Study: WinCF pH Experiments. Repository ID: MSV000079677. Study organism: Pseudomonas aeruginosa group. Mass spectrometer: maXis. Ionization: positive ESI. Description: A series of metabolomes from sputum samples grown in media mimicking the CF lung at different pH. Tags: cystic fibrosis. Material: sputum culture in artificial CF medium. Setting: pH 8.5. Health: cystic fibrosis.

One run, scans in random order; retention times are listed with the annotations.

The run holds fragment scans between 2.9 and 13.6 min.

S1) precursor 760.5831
over 40%: 184.073
10 to 40%: 185.072, 124.999 [C2H6O4P+]
up to 10%: 186.074, 437.187, 365.193, 95.085 [C7H11+], 344.141, 518.312, 339.284, 364.259 [C18H39NO4P+], 405.079, 446.204, 157.096, 560.726, 691.244, 441.222, 438.206, 351.206 [C20H32O3P+], 730.362, 379.282 [C23H39O4+], 343.334 [C25H43+], 363.212, 576.271, 622.545, 649.980, 353.175, 453.079
Fragments are those of a phosphatidylcholine. Mass fits PC 34:1, C42H82NO8P, as [M+H]+. Retention time: 6.5 min.

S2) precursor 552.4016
over 40%: 411.385 [C26H51O3+], 550.625, 412.393, 509.553, 508.541, 97.102 [C7H13+]
10 to 40%: 109.098, 355.359 [C23H47O2+], 270.279 [C17H36NO+], 282.317 [C19H40N+], 96.088, 312.298, 203.180 [C15H23+], 240.240, 509.619, 155.037, 249.236, 128.150, 455.316 [C25H46NO4P+•], 520.292, 56.967, 85.100, 99.118 [C7H15+], 95.106, 313.965, 325.671, 216.116, 359.291
LPE 23:0, C28H58NO7P, [M+H]+; lysophosphatidylethanolamine by its class-specific fragments. Retention time: 9.3 min.

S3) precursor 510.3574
over 40%: 508.545, 369.336 [C23H45O3+]
10 to 40%: 338.346, 370.340, 256.266, 284.291
up to 10%: 282.314 [C19H40N+], 121.101 [C9H13+], 318.178, 397.357, 139.059, 217.856, 249.146, 138.056 [C7H8NO2+], 247.110, 270.268, 215.232, 330.257, 340.153 [C13H27NO7P+], 384.835, 397.308 [C20H46O5P+], 508.667, 109.098, 332.063, 250.031, 290.295, 462.035, 83.086 [C6H11+]
Level 3: LPE 20:0 | C25H52NO7P | [M+H]+. Retention time: 8.2 min.

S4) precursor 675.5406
over 40%: 184.074
10 to 40%: 264.267 [C18H34N+]
up to 10%: 292.299 [C20H38N+], 494.556, 672.335, 54.987, 280.213, 181.118, 141.073, 102.060, 118.085 [C5H12NO2+], 656.625, 124.087, 298.301, 272.707, 148.085, 185.076, 310.310 [C20H40NO+], 311.259 [C19H35O3+], 189.118, 262.246, 299.246 [C20H31N2+], 320.234 [C16H35NO3P+], 406.348, 212.267, 328.233, 371.345, 384.331
Lipid: SM 32:1;O2 (C37H75N2O6P, [M+H]+). Retention time: 10.1 min.

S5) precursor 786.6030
over 40%: 184.074
10 to 40%: 605.546 [C39H73O4+]
up to 10%: 184.101, 185.079, 488.325, 647.484, 341.310, 86.097, 101.101, 689.648, 419.317, 130.156, 135.029, 252.271, 186.077, 205.137, 270.323, 309.074, 403.317, 105.107, 327.224, 371.147, 135.080, 159.095, 265.110, 700.815, 779.272, 435.147
PC 36:2, C44H84NO8P, [M+H]+; phosphatidylcholine by its class-specific fragments. Retention time: 7.9 min.
